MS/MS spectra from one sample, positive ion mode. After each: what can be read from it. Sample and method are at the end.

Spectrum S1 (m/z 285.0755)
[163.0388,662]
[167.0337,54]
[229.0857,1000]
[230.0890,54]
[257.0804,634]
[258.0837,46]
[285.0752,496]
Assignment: Tentative: Prunetin (C16H12O5, [M+H]+), COc1cc(O)c2c(=O)c(-c3ccc(O)cc3)coc2c1, or a close isomer. It comes off at 2.9 min.
Peaks:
- 163.0388 = C9H7O3+
- 167.0337 = C8H7O4+
- 229.0857 = C14H13O3+ loss of C2O2
- 257.0804 = C15H13O4+ loss of CO
- 285.0752 = C16H13O5+ (precursor)

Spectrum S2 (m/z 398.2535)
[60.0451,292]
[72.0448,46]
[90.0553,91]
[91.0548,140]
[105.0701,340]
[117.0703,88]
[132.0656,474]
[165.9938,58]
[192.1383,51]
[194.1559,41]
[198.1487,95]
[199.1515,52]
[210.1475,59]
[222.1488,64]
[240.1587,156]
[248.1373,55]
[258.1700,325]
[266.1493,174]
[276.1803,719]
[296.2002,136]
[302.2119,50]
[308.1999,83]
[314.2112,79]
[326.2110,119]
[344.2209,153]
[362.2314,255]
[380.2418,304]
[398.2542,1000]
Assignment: Likely formula C21H35NO6 ([M+H]+, ion C21H36NO6+). (p = 0.97). It comes off at 2.9 min.
Peaks:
- 60.0451 = C2H6NO+
- 72.0448 = C3H6NO+
- 90.0553 = C3H8NO2+
- 91.0548 = C7H7+
- 105.0701 = C8H9+
- 117.0703 = C9H9+
- 132.0656 = C5H10NO3+
- 192.1383 = C12H18NO+
- 198.1487 = C11H20NO2+
- 222.1488 = C13H20NO2+
- 258.1700 = C13H24NO4+
- 276.1803 = C13H26NO5+
- 302.2119 = C19H28NO2+ loss of C2H8O4
- 314.2112 = C20H28NO2+ loss of CH8O4
- 326.2110 = C21H28NO2+ loss of H8O4
- 398.2542 = C21H36NO6+ (precursor)

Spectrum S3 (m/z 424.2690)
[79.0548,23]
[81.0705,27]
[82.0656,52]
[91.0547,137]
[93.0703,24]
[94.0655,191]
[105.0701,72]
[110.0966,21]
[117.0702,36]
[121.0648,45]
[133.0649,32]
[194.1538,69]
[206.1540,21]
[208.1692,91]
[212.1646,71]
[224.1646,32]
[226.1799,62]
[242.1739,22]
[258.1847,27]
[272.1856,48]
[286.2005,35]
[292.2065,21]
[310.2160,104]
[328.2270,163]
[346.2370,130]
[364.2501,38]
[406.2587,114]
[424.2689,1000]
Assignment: Ion formula C23H38NO6+; adduct and structure open. (p = 1.00). It comes off at 2.9 min.
Peaks:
- 79.0548 = C6H7+
- 81.0705 = C6H9+
- 82.0656 = C5H8N+
- 91.0547 = C7H7+
- 93.0703 = C7H9+
- 94.0655 = C6H8N+
- 105.0701 = C8H9+
- 110.0966 = C7H12N+
- 117.0702 = C9H9+
- 121.0648 = C8H9O+
- 133.0649 = C9H9O+
- 194.1538 = C12H20NO+
- 206.1540 = C13H20NO+
- 208.1692 = C13H22NO+
- 212.1646 = C12H22NO2+
- 224.1646 = C13H22NO2+
- 226.1799 = C13H24NO2+
- 258.1847 = C17H24NO+
- 272.1856 = C14H26NO4+
- 292.2065 = C21H26N+
- 310.2160 = C21H28NO+
- 328.2270 = C21H30NO2+ loss of C2H8O4
- 406.2587 = C23H36NO5+ loss of H2O
- 424.2689 = C23H38NO6+ (precursor)

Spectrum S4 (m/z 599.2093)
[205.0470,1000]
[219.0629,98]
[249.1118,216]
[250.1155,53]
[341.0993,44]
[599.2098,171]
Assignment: Likely formula C29H36O12 ([M+Na]+, ion C29H36NaO12+). (p = 0.99). It comes off at 3.0 min.
Peaks:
- 205.0470 = C9H10NaO4+
- 219.0629 = C10H12NaO4+
- 249.1118 = C14H17O4+
- 341.0993 = C17H18NaO6+
- 599.2098 = C29H36NaO12+ (precursor)

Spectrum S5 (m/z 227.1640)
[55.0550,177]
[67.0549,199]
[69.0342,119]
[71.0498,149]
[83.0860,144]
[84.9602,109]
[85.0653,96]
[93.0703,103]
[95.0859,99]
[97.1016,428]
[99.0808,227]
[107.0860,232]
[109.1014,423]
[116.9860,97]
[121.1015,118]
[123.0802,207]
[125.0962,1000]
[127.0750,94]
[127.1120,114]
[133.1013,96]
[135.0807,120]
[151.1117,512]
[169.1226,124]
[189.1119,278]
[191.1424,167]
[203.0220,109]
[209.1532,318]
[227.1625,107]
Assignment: Ion formula C13H23O3+; adduct and structure open. (p = 1.00). It comes off at 3.0 min.
Peaks:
- 55.0550 = C4H7+
- 67.0549 = C5H7+
- 69.0342 = C4H5O+
- 71.0498 = C4H7O+
- 83.0860 = C6H11+
- 85.0653 = C5H9O+
- 93.0703 = C7H9+
- 95.0859 = C7H11+
- 97.1016 = C7H13+
- 99.0808 = C6H11O+
- 107.0860 = C8H11+
- 109.1014 = C8H13+
- 121.1015 = C9H13+
- 123.0802 = C8H11O+
- 125.0962 = C8H13O+
- 127.0750 = C7H11O2+
- 127.1120 = C8H15O+
- 133.1013 = C10H13+ loss of C3H10O3
- 151.1117 = C10H15O+ loss of C3H8O2
- 169.1226 = C10H17O2+ loss of C3H6O
- 191.1424 = C13H19O+ loss of 2 H2O
- 209.1532 = C13H21O2+ loss of H2O
- 227.1625 = C13H23O3+ (precursor)

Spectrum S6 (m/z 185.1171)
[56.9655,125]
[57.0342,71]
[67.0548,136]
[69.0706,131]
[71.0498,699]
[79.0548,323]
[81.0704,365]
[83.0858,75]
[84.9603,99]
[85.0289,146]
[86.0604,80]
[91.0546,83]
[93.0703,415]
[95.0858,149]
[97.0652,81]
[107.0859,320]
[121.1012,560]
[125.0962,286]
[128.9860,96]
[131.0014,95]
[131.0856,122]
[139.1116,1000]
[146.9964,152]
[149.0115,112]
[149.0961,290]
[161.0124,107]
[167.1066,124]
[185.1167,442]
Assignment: Likely formula C10H16O3 ([M+H]+, ion C10H17O3+). (p = 0.74). It comes off at 3.0 min.
Peaks:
- 57.0342 = C3H5O+
- 67.0548 = C5H7+
- 69.0706 = C5H9+
- 71.0498 = C4H7O+
- 79.0548 = C6H7+
- 81.0704 = C6H9+
- 83.0858 = C6H11+
- 85.0289 = C4H5O2+
- 91.0546 = C7H7+ loss of C3H10O3
- 93.0703 = C7H9+ loss of C3H8O3
- 95.0858 = C7H11+ loss of C3H6O3
- 97.0652 = C6H9O+ loss of C4H8O2
- 107.0859 = C8H11+ loss of C2H6O3
- 121.1012 = C9H13+ loss of CH2O2 + H2O
- 125.0962 = C8H13O+ loss of C2H4O2
- 131.0856 = C10H11+ loss of 3 H2O
- 139.1116 = C9H15O+ loss of CH2O2
- 149.0961 = C10H13O+ loss of 2 H2O
- 167.1066 = C10H15O2+ loss of H2O
- 185.1167 = C10H17O3+ (precursor)

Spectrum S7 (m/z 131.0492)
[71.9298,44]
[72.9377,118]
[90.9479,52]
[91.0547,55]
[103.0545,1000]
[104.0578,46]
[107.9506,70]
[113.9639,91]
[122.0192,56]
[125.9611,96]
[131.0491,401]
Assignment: Ion formula C9H7O+; adduct and structure open. (p = 0.99). It comes off at 3.1 min.
Peaks:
- 103.0545 = C8H7+ loss of CO
- 131.0491 = C9H7O+ (precursor)

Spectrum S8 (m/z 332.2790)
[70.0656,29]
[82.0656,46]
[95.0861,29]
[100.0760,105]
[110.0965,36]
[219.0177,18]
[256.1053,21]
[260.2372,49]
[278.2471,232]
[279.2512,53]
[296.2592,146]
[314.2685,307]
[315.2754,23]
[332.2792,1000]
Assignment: Likely formula C18H37NO4 ([M+H]+, ion C18H38NO4+). (p = 0.93). It comes off at 3.1 min.
Peaks:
- 70.0656 = C4H8N+
- 82.0656 = C5H8N+
- 95.0861 = C7H11+
- 100.0760 = C5H10NO+
- 110.0965 = C7H12N+
- 260.2372 = C18H30N+ loss of H8O4
- 296.2592 = C18H34NO2+ loss of 2 H2O
- 314.2685 = C18H36NO3+ loss of H2O
- 332.2792 = C18H38NO4+ (precursor)

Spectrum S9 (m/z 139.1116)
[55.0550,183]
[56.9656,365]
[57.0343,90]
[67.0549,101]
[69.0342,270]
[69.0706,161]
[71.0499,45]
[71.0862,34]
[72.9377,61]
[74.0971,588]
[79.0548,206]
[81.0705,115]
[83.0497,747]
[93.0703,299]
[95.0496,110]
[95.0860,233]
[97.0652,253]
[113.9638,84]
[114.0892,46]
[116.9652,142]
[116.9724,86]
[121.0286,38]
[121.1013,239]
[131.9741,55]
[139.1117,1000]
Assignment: Ion formula C9H15O+; adduct and structure open. (p = 1.00). It comes off at 3.1 min.
Peaks:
- 55.0550 = C4H7+ loss of C5H8O
- 57.0343 = C3H5O+ loss of C6H10
- 67.0549 = C5H7+ loss of C4H8O
- 69.0342 = C4H5O+ loss of C5H10
- 69.0706 = C5H9+ loss of C4H6O
- 71.0499 = C4H7O+ loss of C5H8
- 71.0862 = C5H11+ loss of C4H4O
- 79.0548 = C6H7+ loss of C3H8O
- 81.0705 = C6H9+ loss of C3H6O
- 83.0497 = C5H7O+ loss of C4H8
- 93.0703 = C7H9+ loss of C2H6O
- 95.0496 = C6H7O+ loss of C3H8
- 95.0860 = C7H11+ loss of C2H4O
- 97.0652 = C6H9O+ loss of C3H6
- 121.1013 = C9H13+ loss of H2O
- 139.1117 = C9H15O+ (precursor)

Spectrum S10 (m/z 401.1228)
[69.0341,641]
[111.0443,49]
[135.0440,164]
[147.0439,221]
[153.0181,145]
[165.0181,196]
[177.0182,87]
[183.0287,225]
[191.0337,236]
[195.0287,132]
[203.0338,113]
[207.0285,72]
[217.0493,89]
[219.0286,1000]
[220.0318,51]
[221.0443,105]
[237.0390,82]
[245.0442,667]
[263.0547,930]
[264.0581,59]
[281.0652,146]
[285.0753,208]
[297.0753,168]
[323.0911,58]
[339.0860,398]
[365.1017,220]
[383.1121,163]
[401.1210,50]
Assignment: Likely formula C21H20O8 ([M+H]+, ion C21H21O8+). (p = 0.78). It comes off at 3.1 min.
Peaks:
- 69.0341 = C4H5O+
- 111.0443 = C6H7O2+
- 135.0440 = C8H7O2+
- 147.0439 = C9H7O2+
- 153.0181 = C7H5O4+
- 165.0181 = C8H5O4+
- 177.0182 = C9H5O4+
- 183.0287 = C8H7O5+
- 191.0337 = C10H7O4+
- 195.0287 = C9H7O5+
- 203.0338 = C11H7O4+
- 207.0285 = C10H7O5+
- 217.0493 = C12H9O4+
- 219.0286 = C11H7O5+
- 221.0443 = C11H9O5+
- 237.0390 = C11H9O6+
- 245.0442 = C13H9O5+
- 263.0547 = C13H11O6+
- 281.0652 = C13H13O7+
- 285.0753 = C16H13O5+
- 297.0753 = C17H13O5+
- 323.0911 = C19H15O5+ loss of C2H6O3
- 339.0860 = C19H15O6+ loss of C2H6O2
- 365.1017 = C21H17O6+ loss of 2 H2O
- 383.1121 = C21H19O7+ loss of H2O
- 401.1210 = C21H21O8+ (precursor)
Candidates, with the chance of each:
- CC1OC(c2c(O)cc(O)c3c2OC(c2ccc(O)cc2)CC3=O)C(O)C(O)C1O as [M+H-H2O]+ (5%)
- O=C1CC(c2ccc(O)cc2)Oc2c1c(O)cc1c2C2OC(CO)C(O)CC2O1 as [M+H]+ (4%)
- O=C1CC(c2ccc(O)cc2)Oc2cc3c(c(O)c21)C1OC(CO)C(O)CC1O3 as [M+H]+ (3%)
- CC1OC(c2c(O)cc3c(c2O)C(=O)CC(c2ccc(O)cc2)O3)C(O)C(O)C1O as [M+H-H2O]+ (3%)
- none of these (85%)

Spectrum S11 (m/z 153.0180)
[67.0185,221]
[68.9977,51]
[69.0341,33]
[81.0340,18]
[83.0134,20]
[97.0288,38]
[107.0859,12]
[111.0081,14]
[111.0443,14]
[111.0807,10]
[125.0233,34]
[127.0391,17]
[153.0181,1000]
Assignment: Ion formula C7H5O4+; adduct and structure open. (p = 1.00). It comes off at 3.1 min.
Peaks:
- 67.0185 = C4H3O+ loss of C3H2O3
- 68.9977 = C3HO2+ loss of C4H4O2
- 69.0341 = C4H5O+ loss of C3O3
- 81.0340 = C5H5O+ loss of C2O3
- 83.0134 = C4H3O2+ loss of C3H2O2
- 97.0288 = C5H5O2+ loss of C2O2
- 111.0081 = C5H3O3+ loss of C2H2O
- 125.0233 = C6H5O3+ loss of CO
- 153.0181 = C7H5O4+ (precursor)
Candidates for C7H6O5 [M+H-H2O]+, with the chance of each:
- Phloroglucinol carboxylic acid, O=C(O)c1c(O)cc(O)cc1O (18%)
- 4-hydroxy-2-methyl-6-oxopyran-3-carboxylic acid, Cc1oc(=O)cc(O)c1C(=O)O (8%)
- none of these (74%)

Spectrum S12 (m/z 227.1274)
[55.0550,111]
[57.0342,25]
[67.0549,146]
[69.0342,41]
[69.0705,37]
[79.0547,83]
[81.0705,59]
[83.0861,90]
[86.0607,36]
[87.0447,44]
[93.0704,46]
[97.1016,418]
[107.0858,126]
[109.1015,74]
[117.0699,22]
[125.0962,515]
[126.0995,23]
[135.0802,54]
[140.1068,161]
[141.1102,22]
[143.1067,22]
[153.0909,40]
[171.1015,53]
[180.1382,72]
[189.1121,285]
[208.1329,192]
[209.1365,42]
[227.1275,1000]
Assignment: Ion formula C12H19O4+; adduct and structure open. May be an in-source fragment. (p = 1.00). It comes off at 3.1 min.
Peaks:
- 55.0550 = C4H7+
- 57.0342 = C3H5O+
- 67.0549 = C5H7+
- 69.0342 = C4H5O+
- 69.0705 = C5H9+
- 79.0547 = C6H7+
- 81.0705 = C6H9+
- 83.0861 = C6H11+
- 87.0447 = C4H7O2+
- 93.0704 = C7H9+
- 97.1016 = C7H13+
- 107.0858 = C8H11+
- 109.1015 = C8H13+
- 117.0699 = C9H9+
- 125.0962 = C8H13O+
- 135.0802 = C9H11O+ loss of C3H8O3
- 143.1067 = C8H15O2+ loss of C4H4O2
- 153.0909 = C9H13O2+ loss of C3H6O2
- 171.1015 = C9H15O3+ loss of C3H4O
- 189.1121 = C9H17O4+ loss of C3H2
- 227.1275 = C12H19O4+ (precursor)

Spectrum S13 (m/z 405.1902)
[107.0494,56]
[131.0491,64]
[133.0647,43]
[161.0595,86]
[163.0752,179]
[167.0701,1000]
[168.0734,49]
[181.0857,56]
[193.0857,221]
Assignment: Ion formula C22H29O7+; adduct and structure open. (p = 1.00). It comes off at 3.1 min.
Peaks:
- 107.0494 = C7H7O+
- 131.0491 = C9H7O+
- 133.0647 = C9H9O+
- 161.0595 = C10H9O2+
- 163.0752 = C10H11O2+
- 167.0701 = C9H11O3+
- 181.0857 = C10H13O3+
- 193.0857 = C11H13O3+

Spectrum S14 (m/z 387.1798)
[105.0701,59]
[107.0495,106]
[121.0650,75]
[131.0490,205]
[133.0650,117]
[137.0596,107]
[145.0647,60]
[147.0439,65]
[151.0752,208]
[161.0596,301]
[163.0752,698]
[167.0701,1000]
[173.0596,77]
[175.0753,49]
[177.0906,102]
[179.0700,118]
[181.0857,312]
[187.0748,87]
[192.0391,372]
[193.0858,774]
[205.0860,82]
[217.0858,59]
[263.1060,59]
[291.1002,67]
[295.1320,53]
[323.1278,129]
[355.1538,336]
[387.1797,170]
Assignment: Ion formula C22H27O6+; adduct and structure open. (p = 0.95). It comes off at 3.2 min.
Peaks:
- 105.0701 = C8H9+
- 107.0495 = C7H7O+
- 121.0650 = C8H9O+
- 131.0490 = C9H7O+
- 133.0650 = C9H9O+
- 137.0596 = C8H9O2+
- 145.0647 = C10H9O+
- 147.0439 = C9H7O2+
- 151.0752 = C9H11O2+
- 161.0596 = C10H9O2+
- 163.0752 = C10H11O2+
- 167.0701 = C9H11O3+
- 173.0596 = C11H9O2+
- 175.0753 = C11H11O2+
- 177.0906 = C11H13O2+
- 179.0700 = C10H11O3+
- 181.0857 = C10H13O3+
- 187.0748 = C12H11O2+
- 193.0858 = C11H13O3+
- 205.0860 = C12H13O3+
- 217.0858 = C13H13O3+
- 323.1278 = C20H19O4+ loss of C2H8O2
- 355.1538 = C21H23O5+ loss of CH4O
- 387.1797 = C22H27O6+ (precursor)
Candidates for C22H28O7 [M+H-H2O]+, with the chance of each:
- COCC=Cc1ccc(OC(CO)Cc2cc(OC)c(O)c(OC)c2)c(OC)c1 (in silico) (12%)
- COCC=Cc1ccc(OC(COC)C(O)c2ccc(O)c(OC)c2)c(OC)c1 (8%)
- none of these (80%)

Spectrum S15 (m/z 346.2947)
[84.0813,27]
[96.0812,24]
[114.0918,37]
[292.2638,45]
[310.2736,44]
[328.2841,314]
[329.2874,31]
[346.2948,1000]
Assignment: Likely formula C19H39NO4 ([M+H]+, ion C19H40NO4+). (p = 0.90). It comes off at 3.2 min.
Peaks:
- 84.0813 = C5H10N+
- 96.0812 = C6H10N+
- 114.0918 = C6H12NO+
- 292.2638 = C19H34NO+ loss of 3 H2O
- 310.2736 = C19H36NO2+ loss of 2 H2O
- 328.2841 = C19H38NO3+ loss of H2O
- 346.2948 = C19H40NO4+ (precursor)

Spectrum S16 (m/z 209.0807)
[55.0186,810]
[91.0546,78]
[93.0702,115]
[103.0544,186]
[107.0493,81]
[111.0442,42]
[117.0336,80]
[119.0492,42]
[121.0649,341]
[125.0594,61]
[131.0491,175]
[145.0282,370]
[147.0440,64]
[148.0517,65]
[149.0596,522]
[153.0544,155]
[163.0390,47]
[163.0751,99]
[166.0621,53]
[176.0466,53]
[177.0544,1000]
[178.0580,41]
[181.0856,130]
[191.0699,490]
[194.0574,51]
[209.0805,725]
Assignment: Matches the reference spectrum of Sinapaldehyde. Formula C11H12O4, ion [M+H]+, structure COc1cc(C=CC=O)cc(OC)c1O. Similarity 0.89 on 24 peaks. It comes off at 3.2 min.
Peaks:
- 55.0186 = C3H3O+
- 91.0546 = C7H7+ benzyl/tropylium
- 93.0702 = C7H9+
- 103.0544 = C8H7+
- 107.0493 = C7H7O+
- 117.0336 = C8H5O+ loss of C3H8O3
- 119.0492 = C8H7O+ loss of C3H6O3
- 121.0649 = C8H9O+ loss of C3H4O3
- 131.0491 = C9H7O+ loss of C2H6O3
- 145.0282 = C9H5O2+ loss of C2H8O2
- 147.0440 = C9H7O2+ coumaroyl acylium
- 149.0596 = C9H9O2+ loss of C2H4O2
- 153.0544 = C8H9O3+ (piece *c1cc(OC)c(O)c(OC)c1)
- 177.0544 = C10H9O3+ feruloyl acylium
- 191.0699 = C11H11O3+ loss of H2O
- 209.0805 = C11H13O4+ (precursor)

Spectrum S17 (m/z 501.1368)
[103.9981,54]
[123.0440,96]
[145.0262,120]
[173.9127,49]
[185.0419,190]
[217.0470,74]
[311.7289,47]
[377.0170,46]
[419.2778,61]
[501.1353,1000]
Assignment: Ion formula C23H26NaO11+; adduct and structure open. (p = 0.91). It comes off at 3.2 min.
Peaks:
- 123.0440 = C7H7O2+
- 145.0262 = C7H6NaO2+
- 185.0419 = C6H10NaO5+
- 217.0470 = C10H10NaO4+
- 501.1353 = C23H26NaO11+ (precursor)

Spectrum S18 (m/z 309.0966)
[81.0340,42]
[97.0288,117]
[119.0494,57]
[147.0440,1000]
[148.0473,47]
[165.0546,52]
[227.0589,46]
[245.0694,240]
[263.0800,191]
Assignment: Ion formula C15H17O7+; adduct and structure open. (p = 0.98). It comes off at 3.2 min.
Peaks:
- 81.0340 = C5H5O+
- 97.0288 = C5H5O2+
- 119.0494 = C8H7O+
- 147.0440 = C9H7O2+
- 165.0546 = C9H9O3+

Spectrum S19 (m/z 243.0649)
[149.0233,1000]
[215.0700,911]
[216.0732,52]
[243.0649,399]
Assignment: Ion formula C14H11O4+; adduct and structure open. (p = 1.00). It comes off at 3.3 min.
Peaks:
- 149.0233 = C8H5O3+ loss of C6H6O
- 215.0700 = C13H11O3+ loss of CO
- 243.0649 = C14H11O4+ (precursor)

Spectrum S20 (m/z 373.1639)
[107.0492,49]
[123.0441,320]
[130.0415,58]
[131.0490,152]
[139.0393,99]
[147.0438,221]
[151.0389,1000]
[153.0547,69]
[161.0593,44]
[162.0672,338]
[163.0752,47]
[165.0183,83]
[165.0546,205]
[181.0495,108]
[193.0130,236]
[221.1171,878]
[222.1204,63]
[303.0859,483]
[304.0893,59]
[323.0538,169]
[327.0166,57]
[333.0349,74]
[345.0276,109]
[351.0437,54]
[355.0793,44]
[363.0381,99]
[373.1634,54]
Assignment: Ion formula C21H25O6+; adduct and structure open. (p = 0.98). It comes off at 3.4 min.
Peaks:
- 107.0492 = C7H7O+
- 123.0441 = C7H7O2+
- 131.0490 = C9H7O+
- 139.0393 = C7H7O3+
- 147.0438 = C9H7O2+
- 151.0389 = C8H7O3+
- 153.0547 = C8H9O3+
- 161.0593 = C10H9O2+
- 162.0672 = C10H10O2+•
- 163.0752 = C10H11O2+
- 165.0183 = C8H5O4+
- 165.0546 = C9H9O3+
- 181.0495 = C9H9O4+
- 193.0130 = C9H5O5+
- 221.1171 = C13H17O3+
- 303.0859 = C16H15O6+ loss of C5H10
- 373.1634 = C21H25O6+ (precursor)

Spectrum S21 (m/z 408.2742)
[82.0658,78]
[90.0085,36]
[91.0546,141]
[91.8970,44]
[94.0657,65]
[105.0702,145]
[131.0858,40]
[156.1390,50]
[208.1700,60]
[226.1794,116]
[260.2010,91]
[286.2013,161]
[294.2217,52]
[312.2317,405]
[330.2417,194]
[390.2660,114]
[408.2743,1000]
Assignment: Ion formula C23H38NO5+; adduct and structure open. (p = 1.00). It comes off at 3.4 min.
Peaks:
- 82.0658 = C5H8N+
- 91.0546 = C7H7+
- 94.0657 = C6H8N+
- 105.0702 = C8H9+
- 131.0858 = C10H11+
- 156.1390 = C9H18NO+
- 208.1700 = C13H22NO+
- 260.2010 = C17H26NO+
- 286.2013 = C15H28NO4+
- 294.2217 = C21H28N+
- 312.2317 = C21H30NO+ loss of C2H8O4
- 408.2743 = C23H38NO5+ (precursor)

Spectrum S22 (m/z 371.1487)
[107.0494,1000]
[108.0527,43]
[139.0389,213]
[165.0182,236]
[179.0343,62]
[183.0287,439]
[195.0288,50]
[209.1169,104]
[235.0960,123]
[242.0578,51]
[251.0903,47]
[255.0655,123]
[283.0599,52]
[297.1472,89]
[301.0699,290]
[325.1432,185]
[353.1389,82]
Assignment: Likely formula C21H22O6 ([M+H]+, ion C21H23O6+). (p = 0.94). It comes off at 3.4 min.
Peaks:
- 107.0494 = C7H7O+
- 139.0389 = C7H7O3+
- 165.0182 = C8H5O4+
- 179.0343 = C9H7O4+
- 183.0287 = C8H7O5+
- 195.0288 = C9H7O5+
- 209.1169 = C12H17O3+
- 235.0960 = C13H15O4+
- 255.0655 = C15H11O4+
- 283.0599 = C16H11O5+ loss of C5H12O
- 325.1432 = C20H21O4+ loss of CH2O2
- 353.1389 = C21H21O5+ loss of H2O

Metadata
Acquired on: Q Exactive
Sample: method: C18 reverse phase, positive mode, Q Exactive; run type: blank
Data set: ONR Primary - Stool and Plasma
Tags: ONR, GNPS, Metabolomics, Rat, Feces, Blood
